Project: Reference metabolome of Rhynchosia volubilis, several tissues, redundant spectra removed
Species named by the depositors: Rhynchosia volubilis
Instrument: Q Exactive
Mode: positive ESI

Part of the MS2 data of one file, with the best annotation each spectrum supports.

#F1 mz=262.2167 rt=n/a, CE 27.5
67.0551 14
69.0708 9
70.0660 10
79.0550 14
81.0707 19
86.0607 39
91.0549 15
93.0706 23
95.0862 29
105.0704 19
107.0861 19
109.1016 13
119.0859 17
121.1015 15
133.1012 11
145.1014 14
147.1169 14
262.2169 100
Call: Ion formula C17H28NO+; adduct and structure open. Estimated probability 0.92.
Peaks: 67.0551: C5H7+; 69.0708: C5H9+; 70.0660: C4H8N+; 79.0550: C6H7+; 81.0707: C6H9+; 86.0607: C4H8NO+; 91.0549: C7H7+; 93.0706: C7H9+; 95.0862: C7H11+; 105.0704: C8H9+; 107.0861: C8H11+; 109.1016: C8H13+; 119.0859: C9H11+; 121.1015: C9H13+; 133.1012: C10H13+; 145.1014: C11H13+; 147.1169: C11H15+; 262.2169: C17H28NO+ precursor

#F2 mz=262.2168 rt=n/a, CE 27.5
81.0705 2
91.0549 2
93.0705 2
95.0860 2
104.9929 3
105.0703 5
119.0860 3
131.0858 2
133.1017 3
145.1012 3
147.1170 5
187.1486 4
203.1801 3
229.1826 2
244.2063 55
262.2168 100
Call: Ion formula C17H28NO+; adduct and structure open. Estimated probability 0.99.
Peaks: 81.0705: C6H9+; 91.0549: C7H7+; 93.0705: C7H9+; 95.0860: C7H11+; 105.0703: C8H9+; 119.0860: C9H11+; 131.0858: C10H11+; 133.1017: C10H13+; 145.1012: C11H13+; 147.1170: C11H15+; 187.1486: C14H19+ (loss of C3H9NO); 203.1801: C15H23+ (loss of C2H5NO); 244.2063: C17H26N+ (loss of H2O); 262.2168: C17H28NO+ precursor

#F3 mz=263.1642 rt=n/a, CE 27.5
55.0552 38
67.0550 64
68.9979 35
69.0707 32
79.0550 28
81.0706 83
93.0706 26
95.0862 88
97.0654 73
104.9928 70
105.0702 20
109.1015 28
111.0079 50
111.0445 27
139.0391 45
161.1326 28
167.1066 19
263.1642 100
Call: Ion formula C16H23O3+; adduct and structure open. Estimated probability 0.99.
Peaks: 55.0552: C4H7+; 67.0550: C5H7+; 68.9979: C3HO2+; 69.0707: C5H9+; 79.0550: C6H7+; 81.0706: C6H9+; 93.0706: C7H9+; 95.0862: C7H11+; 97.0654: C6H9O+; 105.0702: C8H9+; 109.1015: C8H13+; 111.0079: C5H3O3+; 111.0445: C6H7O2+; 139.0391: C7H7O3+; 161.1326: C12H17+; 167.1066: C10H15O2+ (loss of C6H8O); 263.1642: C16H23O3+ precursor

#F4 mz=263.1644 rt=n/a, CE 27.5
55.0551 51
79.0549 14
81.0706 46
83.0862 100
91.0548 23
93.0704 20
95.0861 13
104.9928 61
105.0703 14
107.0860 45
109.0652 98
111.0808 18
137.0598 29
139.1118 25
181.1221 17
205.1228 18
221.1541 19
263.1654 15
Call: Ion formula C16H23O3+; adduct and structure open. Estimated probability 1.00.
Peaks: 55.0551: C4H7+; 79.0549: C6H7+; 81.0706: C6H9+; 83.0862: C6H11+; 91.0548: C7H7+; 93.0704: C7H9+; 95.0861: C7H11+; 105.0703: C8H9+; 107.0860: C8H11+; 109.0652: C7H9O+; 111.0808: C7H11O+; 137.0598: C8H9O2+; 139.1118: C9H15O+; 181.1221: C11H17O2+ (loss of C5H6O); 205.1228: C13H17O2+ (loss of C3H6O); 221.1541: C14H21O2+ (loss of C2H2O); 263.1654: C16H23O3+ precursor

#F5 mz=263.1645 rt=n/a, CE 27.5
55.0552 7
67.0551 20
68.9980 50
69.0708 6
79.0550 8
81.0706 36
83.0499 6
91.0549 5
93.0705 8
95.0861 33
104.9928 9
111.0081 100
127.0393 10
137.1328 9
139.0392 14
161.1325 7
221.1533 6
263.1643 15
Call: Ion formula C16H23O3+; adduct and structure open. Estimated probability 0.99.
Peaks: 55.0552: C4H7+; 67.0551: C5H7+; 68.9980: C3HO2+; 69.0708: C5H9+; 79.0550: C6H7+; 81.0706: C6H9+; 83.0499: C5H7O+; 91.0549: C7H7+; 93.0705: C7H9+; 95.0861: C7H11+; 111.0081: C5H3O3+; 127.0393: C6H7O3+; 137.1328: C10H17+; 139.0392: C7H7O3+; 161.1325: C12H17+; 221.1533: C14H21O2+ (loss of C2H2O); 263.1643: C16H23O3+ precursor

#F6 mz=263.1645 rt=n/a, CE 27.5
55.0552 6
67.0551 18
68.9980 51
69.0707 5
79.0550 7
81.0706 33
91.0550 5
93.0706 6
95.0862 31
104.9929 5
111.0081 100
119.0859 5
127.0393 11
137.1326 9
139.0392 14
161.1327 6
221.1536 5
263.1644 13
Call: Ion formula C16H23O3+; adduct and structure open. Estimated probability 0.99.
Peaks: 55.0552: C4H7+; 67.0551: C5H7+; 68.9980: C3HO2+; 69.0707: C5H9+; 79.0550: C6H7+; 81.0706: C6H9+; 91.0550: C7H7+; 93.0706: C7H9+; 95.0862: C7H11+; 111.0081: C5H3O3+; 119.0859: C9H11+; 127.0393: C6H7O3+; 137.1326: C10H17+; 139.0392: C7H7O3+; 161.1327: C12H17+; 221.1536: C14H21O2+ (loss of C2H2O); 263.1644: C16H23O3+ precursor

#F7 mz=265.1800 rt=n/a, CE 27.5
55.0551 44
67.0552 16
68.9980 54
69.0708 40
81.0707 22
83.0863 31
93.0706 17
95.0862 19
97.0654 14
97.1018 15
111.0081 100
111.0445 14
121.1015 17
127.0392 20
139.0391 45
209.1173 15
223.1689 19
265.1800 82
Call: Ion formula C16H25O3+; adduct and structure open. Estimated probability 0.99.
Ranked candidates for C16H24O3 [M+H]+: 0.15 4-hydroxy-6-undec-10-enylpyran-2-one, C=CCCCCCCCCCc1cc(O)cc(=O)o1; 0.85 not listed
Peaks: 55.0551: C4H7+; 67.0552: C5H7+; 68.9980: C3HO2+; 69.0708: C5H9+; 81.0707: C6H9+; 83.0863: C6H11+; 93.0706: C7H9+; 95.0862: C7H11+; 97.0654: C6H9O+; 97.1018: C7H13+; 111.0081: C5H3O3+; 111.0445: C6H7O2+; 121.1015: C9H13+; 127.0392: C6H7O3+; 139.0391: C7H7O3+; 209.1173: C12H17O3+ (loss of C4H8); 223.1689: C14H23O2+ (loss of C2H2O); 265.1800: C16H25O3+ precursor

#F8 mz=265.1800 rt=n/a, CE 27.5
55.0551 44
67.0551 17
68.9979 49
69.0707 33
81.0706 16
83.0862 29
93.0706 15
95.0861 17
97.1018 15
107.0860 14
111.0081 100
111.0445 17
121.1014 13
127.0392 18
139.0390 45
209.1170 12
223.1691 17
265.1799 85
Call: Ion formula C16H25O3+; adduct and structure open. Estimated probability 0.99.
Ranked candidates for C16H24O3 [M+H]+: 0.15 4-hydroxy-6-undec-10-enylpyran-2-one, C=CCCCCCCCCCc1cc(O)cc(=O)o1; 0.85 not listed
Peaks: 55.0551: C4H7+; 67.0551: C5H7+; 68.9979: C3HO2+; 69.0707: C5H9+; 81.0706: C6H9+; 83.0862: C6H11+; 93.0706: C7H9+; 95.0861: C7H11+; 97.1018: C7H13+; 107.0860: C8H11+; 111.0081: C5H3O3+; 111.0445: C6H7O2+; 121.1014: C9H13+; 127.0392: C6H7O3+; 139.0390: C7H7O3+; 209.1170: C12H17O3+ (loss of C4H8); 223.1691: C14H23O2+ (loss of C2H2O); 265.1799: C16H25O3+ precursor

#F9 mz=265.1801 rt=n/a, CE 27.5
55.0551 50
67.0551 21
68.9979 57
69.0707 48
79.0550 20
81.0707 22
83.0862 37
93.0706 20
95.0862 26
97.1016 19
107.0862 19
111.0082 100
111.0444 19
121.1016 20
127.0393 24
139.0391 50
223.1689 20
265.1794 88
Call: Ion formula C16H25O3+; adduct and structure open. Estimated probability 0.99.
Ranked candidates for C16H24O3 [M+H]+: 0.15 4-hydroxy-6-undec-10-enylpyran-2-one, C=CCCCCCCCCCc1cc(O)cc(=O)o1; 0.85 not listed
Peaks: 55.0551: C4H7+; 67.0551: C5H7+; 68.9979: C3HO2+; 69.0707: C5H9+; 79.0550: C6H7+; 81.0707: C6H9+; 83.0862: C6H11+; 93.0706: C7H9+; 95.0862: C7H11+; 97.1016: C7H13+; 107.0862: C8H11+; 111.0082: C5H3O3+; 111.0444: C6H7O2+; 121.1016: C9H13+; 127.0393: C6H7O3+; 139.0391: C7H7O3+; 223.1689: C14H23O2+ (loss of C2H2O); 265.1794: C16H25O3+ precursor

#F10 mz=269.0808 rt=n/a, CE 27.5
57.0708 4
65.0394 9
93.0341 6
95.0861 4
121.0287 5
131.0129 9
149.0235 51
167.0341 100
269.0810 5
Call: C16H13O4+; most likely C16H12O4 as [M+H]+. No structure assigned. Estimated probability 0.94.
Peaks: 65.0394: C5H5+; 93.0341: C6H5O+; 121.0287: C7H5O2+; 149.0235: C8H5O3+; 167.0341: C8H7O4+; 269.0810: C16H13O4+ precursor

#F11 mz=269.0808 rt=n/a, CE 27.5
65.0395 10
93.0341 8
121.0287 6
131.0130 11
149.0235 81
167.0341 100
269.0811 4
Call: Ion formula C16H13O4+; adduct and structure open. Estimated probability 1.00.
Peaks: 65.0395: C5H5+; 93.0341: C6H5O+; 121.0287: C7H5O2+; 149.0235: C8H5O3+; 167.0341: C8H7O4+; 269.0811: C16H13O4+ precursor

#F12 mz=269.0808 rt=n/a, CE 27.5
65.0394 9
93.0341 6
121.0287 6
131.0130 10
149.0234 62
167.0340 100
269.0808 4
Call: Ion formula C16H13O4+; adduct and structure open. Estimated probability 1.00.
Peaks: 65.0394: C5H5+; 93.0341: C6H5O+; 121.0287: C7H5O2+; 149.0234: C8H5O3+; 167.0340: C8H7O4+; 269.0808: C16H13O4+ precursor

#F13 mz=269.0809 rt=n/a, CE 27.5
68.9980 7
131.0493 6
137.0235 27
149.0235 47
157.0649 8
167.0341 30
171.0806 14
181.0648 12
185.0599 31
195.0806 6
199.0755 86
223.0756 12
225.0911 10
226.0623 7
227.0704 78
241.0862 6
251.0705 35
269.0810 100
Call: Ion formula C16H13O4+; adduct and structure open. Estimated probability 0.99.
Peaks: 68.9980: C3HO2+; 131.0493: C9H7O+; 137.0235: C7H5O3+; 149.0235: C8H5O3+; 157.0649: C11H9O+; 167.0341: C8H7O4+; 171.0806: C12H11O+ (loss of C4H2O3); 181.0648: C13H9O+ (loss of C3H4O3); 185.0599: C12H9O2+ (loss of C4H4O2); 195.0806: C14H11O+ (loss of C2H2O3); 199.0755: C13H11O2+ (loss of C3H2O2); 223.0756: C15H11O2+ (loss of CH2O2); 225.0911: C15H13O2+ (loss of CO2); 227.0704: C14H11O3+ (loss of C2H2O); 241.0862: C15H13O3+ (loss of CO); 251.0705: C16H11O3+ (loss of H2O); 269.0810: C16H13O4+ precursor

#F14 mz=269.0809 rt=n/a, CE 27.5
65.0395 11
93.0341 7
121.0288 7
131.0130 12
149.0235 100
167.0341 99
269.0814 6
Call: C16H13O4+; most likely C16H12O4 as [M+H]+. No structure assigned. Estimated probability 0.94.
Peaks: 65.0395: C5H5+; 93.0341: C6H5O+; 121.0288: C7H5O2+; 149.0235: C8H5O3+; 167.0341: C8H7O4+; 269.0814: C16H13O4+ precursor

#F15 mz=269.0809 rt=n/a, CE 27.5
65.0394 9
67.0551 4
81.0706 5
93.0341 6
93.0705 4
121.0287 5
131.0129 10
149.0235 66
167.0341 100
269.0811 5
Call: Ion formula C16H13O4+; adduct and structure open. Estimated probability 1.00.
Peaks: 65.0394: C5H5+; 67.0551: C5H7+; 93.0341: C6H5O+; 121.0287: C7H5O2+; 149.0235: C8H5O3+; 167.0341: C8H7O4+; 269.0811: C16H13O4+ precursor

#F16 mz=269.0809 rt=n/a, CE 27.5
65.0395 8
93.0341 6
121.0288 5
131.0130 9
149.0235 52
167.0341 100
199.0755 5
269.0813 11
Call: Ion formula C16H13O4+; adduct and structure open. Estimated probability 1.00.
Peaks: 65.0395: C5H5+; 93.0341: C6H5O+; 121.0288: C7H5O2+; 149.0235: C8H5O3+; 167.0341: C8H7O4+; 199.0755: C13H11O2+ (loss of C3H2O2); 269.0813: C16H13O4+ precursor

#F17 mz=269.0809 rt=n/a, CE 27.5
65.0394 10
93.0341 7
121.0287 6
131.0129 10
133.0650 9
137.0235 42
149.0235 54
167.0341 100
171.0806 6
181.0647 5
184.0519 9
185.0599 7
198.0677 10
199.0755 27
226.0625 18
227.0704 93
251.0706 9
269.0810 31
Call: Ion formula C16H13O4+; adduct and structure open. Estimated probability 1.00.
Peaks: 65.0394: C5H5+; 93.0341: C6H5O+; 121.0287: C7H5O2+; 133.0650: C9H9O+; 137.0235: C7H5O3+; 149.0235: C8H5O3+; 167.0341: C8H7O4+; 171.0806: C12H11O+ (loss of C4H2O3); 181.0647: C13H9O+ (loss of C3H4O3); 185.0599: C12H9O2+ (loss of C4H4O2); 198.0677: C13H10O2+•; 199.0755: C13H11O2+ (loss of C3H2O2); 226.0625: C14H10O3+•; 227.0704: C14H11O3+ (loss of C2H2O); 251.0706: C16H11O3+ (loss of H2O); 269.0810: C16H13O4+ precursor

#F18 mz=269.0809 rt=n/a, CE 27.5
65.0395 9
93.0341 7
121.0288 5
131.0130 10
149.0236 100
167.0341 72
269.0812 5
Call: Ion formula C16H13O4+; adduct and structure open. Estimated probability 1.00.
Peaks: 65.0395: C5H5+; 93.0341: C6H5O+; 121.0288: C7H5O2+; 149.0236: C8H5O3+; 167.0341: C8H7O4+; 269.0812: C16H13O4+ precursor

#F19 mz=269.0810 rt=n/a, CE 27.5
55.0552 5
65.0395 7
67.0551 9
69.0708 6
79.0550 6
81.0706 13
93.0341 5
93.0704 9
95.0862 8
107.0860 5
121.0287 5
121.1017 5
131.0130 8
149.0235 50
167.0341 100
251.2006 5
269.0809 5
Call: C16H13O4+; most likely C16H12O4 as [M+H]+. No structure assigned. Estimated probability 0.90.
Peaks: 55.0552: C4H7+; 65.0395: C5H5+; 67.0551: C5H7+; 79.0550: C6H7+; 93.0341: C6H5O+; 121.0287: C7H5O2+; 149.0235: C8H5O3+; 167.0341: C8H7O4+; 269.0809: C16H13O4+ precursor

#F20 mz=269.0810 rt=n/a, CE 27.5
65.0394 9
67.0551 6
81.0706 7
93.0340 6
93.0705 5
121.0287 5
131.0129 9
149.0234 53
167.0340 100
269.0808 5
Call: C16H13O4+; most likely C16H12O4 as [M+H]+. No structure assigned. Estimated probability 0.92.
Peaks: 65.0394: C5H5+; 67.0551: C5H7+; 93.0340: C6H5O+; 121.0287: C7H5O2+; 149.0234: C8H5O3+; 167.0340: C8H7O4+; 269.0808: C16H13O4+ precursor
